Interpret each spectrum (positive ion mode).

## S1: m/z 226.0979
- High: 199.087 [C12H11N2O+ (loss of HCN)],226.098 [C13H12N3O+ precursor]
- Low: 181.076 [C12H9N2+ (loss of CH3NO)]
Call: Likely formula C13H11N3O ([M+H]+, ion C13H12N3O+). Estimated probability 0.97. RT 2.3 min.
Ranked candidates for C13H11N3O [M+H]+: 1-methyl-9H-pyrido[3,4-b]indole-3-carboxamide, Cc1nc(C(N)=O)cc2c1[nH]c1ccccc12: 0.41; none of these: 0.59

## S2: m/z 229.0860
- High: 157.065 [C11H9O+ (loss of C3H4O2)],183.081 [C13H11O+ (loss of CH2O2)],185.060 [C12H9O2+ (loss of C2H4O)],201.091 [C13H13O2+ (loss of CO)],211.075 [C14H11O2+ (loss of H2O)],229.086 [C14H13O3+ precursor]
- Mid: 145.065 [C10H9O+ (loss of C4H4O2)],155.086,159.044,165.070 [C13H9+ (loss of CH2O2 + H2O)],173.060 [C11H9O2+ (loss of C3H4O)],173.096 [C12H13O+ (loss of C2O2)],187.075 [C12H11O2+ (loss of C2H2O)],199.075 [C13H11O2+ (loss of CH2O)],200.047,201.055
- Low: 149.024,153.071 [C12H9+ (loss of C2H4O3)],159.080 [C11H11O+ (loss of C3H2O2)],160.052,193.064 [C14H9O+ (loss of 2 H2O)],211.144
Call: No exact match. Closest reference: 8-hydroxy-3-(4-oxopentyl)-3,4-dihydroisochromen-1-one, CC(=O)CCCC1Cc2cccc(O)c2C(=O)O1 ([M+H-2H2O]+ 213.0910), shifted by +15.9949 (+O). That gives C14H13O3+. The link is tentative. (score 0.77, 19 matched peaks). RT 2.2 min.

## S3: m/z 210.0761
- High: 120.057 [C8H8O+•],148.052 [C9H8O2+•],150.055 [C8H8NO2+ (loss of C2H4O2)],178.050 [C9H8NO3+ (loss of CH4O)]
- Mid: 79.054 [C6H7+ (loss of C4H5NO4)],91.054 [C7H7+ (loss of C3H5NO4)],95.049 [C6H7O+ (loss of C4H5NO3)],104.049 [C7H6N+ (loss of C3H6O4)],120.081 [C8H10N+ (loss of C2H2O4)],121.065 [C8H9O+ (loss of C2H3NO3)],132.044 [C8H6NO+ (loss of C2H6O3)],134.060 [C8H8NO+ (loss of C2H4O3)],148.076 [C9H10NO+ (loss of CH2O3)],150.091,168.102
- Low: 122.060,133.052,133.101,160.040,182.081,192.102,210.077 [C10H12NO4+ precursor]
Call: Likely formula C10H11NO4 ([M+H]+, ion C10H12NO4+). Estimated probability 0.97. RT 2.4 min.

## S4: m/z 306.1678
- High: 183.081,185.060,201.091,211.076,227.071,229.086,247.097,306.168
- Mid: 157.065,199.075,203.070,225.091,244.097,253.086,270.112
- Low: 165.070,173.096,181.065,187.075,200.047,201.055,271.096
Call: No confident match or formula. RT 2.1 min.

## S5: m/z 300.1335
- High: 146.060 [C9H8NO+ (loss of C7H10N2O2)],255.113 [C15H15N2O2+ (loss of CH3NO)],282.123 [C16H16N3O2+ (loss of H2O)],283.107 [C16H15N2O3+ (loss of NH3)],300.133 [C16H18N3O3+ precursor]
- Mid: 139.087 [C7H11N2O+ (loss of C9H7NO2)],155.082 [C7H11N2O2+ (loss of C9H7NO)],157.076 [C10H9N2+ (loss of C6H9NO3)],167.082 [C8H11N2O2+ (loss of C8H7NO)],175.087 [C10H11N2O+ (loss of C6H7NO2)],186.055 [C11H8NO2+ (loss of C5H10N2O)],209.129,254.129 [C15H16N3O+ (loss of CH2O2)]
- Low: 130.065,148.076 [C9H10NO+ (loss of C7H8N2O2)],179.082,185.071,209.107,237.103
Call: Likely formula C16H17N3O3 ([M+H]+, ion C16H18N3O3+). Estimated probability 0.92. RT 2.1 min.
Ranked candidates for C16H17N3O3 [M+H]+: O=C1C2CC3(O)c4ccccc4NC3N2C(=O)C2CCCN12: 0.50; O=C1C(CC23OC2Nc2ccccc23)N=C(O)C2CCCN12 (in silico): 0.04; none of these: 0.46

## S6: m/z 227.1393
- High: 86.097 [C5H12N+ (loss of C6H7NO3)],209.129 [C11H17N2O2+ (loss of H2O)],227.140 [C11H19N2O3+ precursor]
- Mid: 86.060 [C4H8NO+ (loss of C7H11NO2)],114.055 [C5H8NO2+ (loss of C6H11NO)],114.091 [C6H12NO+ (loss of C5H7NO2)],125.071 [C6H9N2O+ (loss of C5H10O2)],154.123 [C9H16NO+ (loss of C2H3NO2)],181.134 [C10H17N2O+ (loss of CH2O2)]
- Low: 90.977,152.065,161.071
Call: Likely formula C11H18N2O3 ([M+H]+, ion C11H19N2O3+). Estimated probability 0.98. RT 2.1 min.
Ranked candidates for C11H18N2O3 [M+H]+: CC(C)CC1NC(=O)C2C(O)CCN2C1=O: 0.07; cyclo(L-Leu-L-4-Hyp), CC(C)CC1NC(=O)C2CC(O)CN2C1=O: 0.06; CC(C)CC1N=C(O)C2CCC(O)N2C1=O: 0.04; none of these: 0.83

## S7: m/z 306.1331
- High: 183.081 [C13H11O+ (loss of C3H9NO4)],185.060 [C12H9O2+ (loss of C4H11NO3)],201.091 [C13H13O2+ (loss of C3H7NO3)],211.076 [C14H11O2+ (loss of C2H9NO3)],225.091 [C15H13O2+ (loss of CH7NO3)],227.071 [C14H11O3+ (loss of C2H9NO2)],229.086 [C14H13O3+ (loss of C2H7NO2)],247.097 [C14H15O4+ (loss of C2H5NO)],306.134 [C16H20NO5+ precursor]
- Mid: 157.065 [C11H9O+ (loss of C5H11NO4)],199.075 [C13H11O2+ (loss of C3H9NO3)],203.070 [C12H11O3+ (loss of C4H9NO2)],244.097 [C14H14NO3+ (loss of C2H6O2)],253.086 [C16H13O3+ (loss of 2 H2O + NH3)],270.112 [C16H16NO3+ (loss of 2 H2O)]
- Low: 165.070,173.096,181.065,187.075,201.055,271.096,288.123
Call: Composition C16H20NO5+; not identified further. Estimated probability 0.99. RT 2.1 min.

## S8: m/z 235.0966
- High: 189.091 [C12H13O2+ (loss of CH2O2)],217.086 [C13H13O3+ (loss of H2O)]
- Mid: 171.080 [C12H11O+ (loss of CH2O2 + H2O)],199.075 [C13H11O2+ (loss of 2 H2O)],235.096 [C13H15O4+ precursor]
- Low: 147.080,175.075
Call: Likely formula C13H14O4 ([M+H]+, ion C13H15O4+). Estimated probability 0.96. RT 2.4 min.

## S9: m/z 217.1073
- High: 111.044 [C6H7O2+ (loss of C4H10O3)],155.070 [C8H11O3+ (loss of C2H6O2)],173.081 [C8H13O4+ (loss of C2H4O)],217.107 [C10H17O5+ precursor]
- Mid: 83.049 [C5H7O+ (loss of C5H10O4)],89.060 [C4H9O2+ (loss of C6H8O3)],101.060 [C5H9O2+ (loss of C5H8O3)],129.055 [C6H9O3+ (loss of C4H8O2)],189.091,199.097 [C10H15O4+ (loss of H2O)]
- Low: 85.065,89.024,127.075 [C7H11O2+ (loss of C3H6O3)],171.080
Call: Composition C10H17O5+; not identified further. Estimated probability 0.99. RT 2.4 min.

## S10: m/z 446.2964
- High: 89.060 [C4H9O2+],133.086 [C6H13O3+],177.112 [C8H17O4+]
- Mid: 87.044 [C4H7O2+],234.064,235.068,429.270 [C19H41O10+ (loss of NH3)]
- Low: 131.070 [C6H11O3+],175.097,221.139,235.093,239.150,283.175
Call: Likely formula C19H40O10 ([M+NH4]+, ion C19H44NO10+). Estimated probability 0.98. RT 2.3 min.
Ranked candidates for C19H40O10 [M+NH4]+: CC(O)COCCOCCOCCOCCOCCOCCOCCOCCO: 0.27; CC(CO)OCCOCCOCCOCCOCCOCCOCCOCCO (in silico): 0.09; nonaethylene glycol monomethyl ether, COCCOCCOCCOCCOCCOCCOCCOCCOCCO: 0.07; OCCCOCCOCCOCCOCCOCCOCCOCCOCCO (in silico): 0.04; none of these: 0.53

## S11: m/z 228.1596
- High: 105.070 [C8H9+ (loss of C4H13NO3)],107.086 [C8H11+ (loss of C4H11NO3)],109.101 [C8H13+ (loss of C4H9NO3)],128.071,133.101 [C10H13+ (loss of C2H9NO3)],147.117 [C11H15+ (loss of CH7NO3)],151.112 [C10H15O+ (loss of C2H7NO2)],175.112 [C12H15O+ (loss of 2 H2O + NH3)]
- Mid: 79.054 [C6H7+ (loss of C6H15NO3)],81.070 [C6H9+ (loss of C6H13NO3)],91.054 [C7H7+ (loss of C5H15NO3)],93.070 [C7H9+ (loss of C5H13NO3)],95.049 [C6H7O+ (loss of C6H15NO2)],119.086 [C9H11+ (loss of C3H11NO3)],121.101 [C9H13+ (loss of C3H9NO3)],123.117 [C9H15+ (loss of C3H7NO3)],133.065 [C9H9O+ (loss of C3H13NO2)],157.101 [C12H13+ (loss of H9NO3)],169.122 [C10H17O2+ (loss of C2H5NO)],193.122 [C12H17O2+ (loss of H2O + NH3)],198.149 [C11H20NO2+ (loss of CH2O)],210.149 [C12H20NO2+ (loss of H2O)]
Call: Composition C12H22NO3+; not identified further. Estimated probability 1.00. RT 2.4 min.

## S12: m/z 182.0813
- High: 151.039 [C8H7O3+ (loss of CH5N)],165.055 [C9H9O3+ (loss of NH3)],182.081 [C9H12NO3+ precursor]
- Low: 125.060,165.076
Call: Composition C9H12NO3+; not identified further. Estimated probability 0.95. RT 2.4 min.

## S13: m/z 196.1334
- High: 95.086 [C7H11+ (loss of C4H7NO2)],109.101 [C8H13+ (loss of C3H5NO2)],151.112 [C10H15O+ (loss of CH3NO)]
- Mid: 93.070 [C7H9+ (loss of C4H9NO2)],154.123 [C9H16NO+ (loss of C2H2O)],196.134 [C11H18NO2+ precursor]
- Low: 113.964,138.092 [C8H12NO+ (loss of C3H6O)],179.107
Call: Composition C11H18NO2+; not identified further. Estimated probability 0.99. RT 2.3 min.

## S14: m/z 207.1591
- High: 131.107 [C7H15O2+ (loss of C3H8O2)]
- Mid: 117.091 [C6H13O2+ (loss of C4H10O2)]
- Low: 81.070 [C6H9+ (loss of C4H14O4)],99.081,101.023,105.070,113.964,149.096,164.042,179.117,189.054,207.156
Call: Likely formula C10H22O4 ([M+H]+, ion C10H23O4+). Class: Organooxygen compounds. Estimated probability 0.97. RT 2.4 min.
Ranked candidates for C10H22O4 [M+H]+: COCC(C)OCC(C)OCC(C)O: 0.16; 3-[3-(3-methoxypropoxy)propoxy]propan-1-ol, COCCCOCCCOCCCO: 0.04; none of these: 0.80

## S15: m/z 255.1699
- High: 130.123 [C7H16NO+ (loss of C6H7NO2)],237.160 [C13H21N2O2+ (loss of H2O)],255.171 [C13H23N2O3+ precursor]
- Mid: 93.070 [C7H9+ (loss of C6H14N2O3)],95.086 [C7H11+ (loss of C6H12N2O3)],97.065 [C6H9O+ (loss of C7H14N2O2)],107.086 [C8H11+ (loss of C5H12N2O3)],109.101 [C8H13+ (loss of C5H10N2O3)],121.101 [C9H13+ (loss of C4H10N2O3)],123.117 [C9H15+ (loss of C4H8N2O3)],125.096 [C8H13O+ (loss of C5H10N2O2)],135.117 [C10H15+ (loss of C3H8N2O3)],140.107 [C8H14NO+ (loss of C5H9NO2)],145.101 [C11H13+ (loss of C2H10N2O3)],159.117 [C12H15+ (loss of CH8N2O3)],166.123 [C10H16NO+ (loss of C3H7NO2)],201.164,209.166 [C12H21N2O+ (loss of CH2O2)],219.149 [C13H19N2O+ (loss of 2 H2O)],219.175
- Low: 111.080 [C7H11O+ (loss of C6H12N2O2)],112.112 [C7H14N+ (loss of C6H9NO3)]
Call: Likely formula C13H22N2O3 ([M+H]+, ion C13H23N2O3+). Estimated probability 0.80. RT 2.3 min.

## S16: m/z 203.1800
- High: 95.086 [C7H11+ (loss of C8H12)],147.117 [C11H15+ (loss of C4H8)],203.180 [C15H23+ precursor]
- Mid: 81.070 [C6H9+ (loss of C9H14)],93.070 [C7H9+ (loss of C8H14)],105.070 [C8H9+ (loss of C7H14)],107.086 [C8H11+ (loss of C7H12)],109.101 [C8H13+ (loss of C7H10)],119.086 [C9H11+ (loss of C6H12)],121.101 [C9H13+ (loss of C6H10)],133.101 [C10H13+ (loss of C5H10)],161.133 [C12H17+ (loss of C3H6)],175.148 [C13H19+ (loss of C2H4)]
- Low: 79.054 [C6H7+ (loss of C9H16)],91.054 [C7H7+ (loss of C8H16)],121.065,123.117 [C9H15+ (loss of C6H8)],135.117,145.101,159.117,161.096,186.055
Call: Composition C15H23+; not identified further. Estimated probability 1.00. RT 2.1 min.

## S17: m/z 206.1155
- High: 206.116 [C10H17NNaO2+ precursor]
- Mid: 147.080 [C10H11O+ (loss of H6NNaO)]
- Low: 109.102 [C8H13+ (loss of C2H4NNaO2)],116.053,119.086 [C9H11+ (loss of CH6NNaO2)],141.979,160.076
Call: Composition C10H17NNaO2+; not identified further. This ion alone may not settle the call. Estimated probability 0.94. RT 2.3 min.

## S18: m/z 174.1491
- High: 114.128 [C7H16N+ (loss of C2H4O2)],156.139 [C9H18NO+ (loss of H2O)]
- Mid: 86.097 [C5H12N+ (loss of C4H8O2)],97.101 [C7H13+ (loss of C2H7NO2)],132.138 [C7H18NO+ (loss of C2H2O)],174.149 [C9H20NO2+ precursor]
- Low: 132.102
Call: Likely formula C9H19NO2 ([M+H]+, ion C9H20NO2+). Estimated probability 0.90. RT 2.1 min.
Ranked candidates for C9H19NO2 [M+H]+: Imagabalin, CCCC(C)CC(N)CC(=O)O: 0.07; N-(7-hydroxyheptyl)acetamide, CC(=O)NCCCCCCCO: 0.05; none of these: 0.88

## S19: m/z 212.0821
- High: 185.071 [C11H9N2O+ (loss of HCN)],212.082 [C12H10N3O+ precursor]
- Low: 140.049
Call: Likely formula C12H9N3O ([M+H]+, ion C12H10N3O+). Estimated probability 1.00. RT 2.4 min.
Ranked candidates for C12H9N3O [M+H]+: 9H-pyrido[3,4-b]indole-3-carboxamide, NC(=O)c1cc2c(cn1)[nH]c1ccccc12: 0.18; 9H-Pyrido[3,4-b]indole-1-carboxamide, NC(=O)c1nccc2c1[nH]c1ccccc12: 0.17; none of these: 0.65

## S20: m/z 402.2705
- High: 89.060 [C4H9O2+],133.086 [C6H13O3+],177.112 [C8H17O4+],385.244 [C17H37O9+ (loss of NH3)]
- Mid: 87.044 [C4H7O2+],131.071 [C6H11O3+],204.063,333.112,351.124,361.108
- Low: 147.102,235.154,239.149,379.119
Call: Likely formula C17H36O9 ([M+NH4]+, ion C17H40NO9+). Estimated probability 0.96. RT 2.2 min.
Ranked candidates for C17H36O9 [M+NH4]+: COCCOCCOCCOCCOCCOCCOCCOCCO: 0.23; OCCOCCOCCOCCCOCCOCCOCCOCCO (in silico): 0.06; OCCOCCOCCCOCCOCCOCCOCCOCCO (in silico): 0.03; none of these: 0.68

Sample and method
Source: Amycolatopsis
Acquired on: Q-Exactive
Preparation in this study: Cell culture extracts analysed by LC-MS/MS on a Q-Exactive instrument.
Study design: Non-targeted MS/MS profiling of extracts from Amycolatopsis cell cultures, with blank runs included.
Method: Q-Exactive LC-MS/MS
Material: cell culture extract
Title: Amycolatopsis Extracts
Keywords: Amycolatopsis, LC-MS/MS, extracts
Accession: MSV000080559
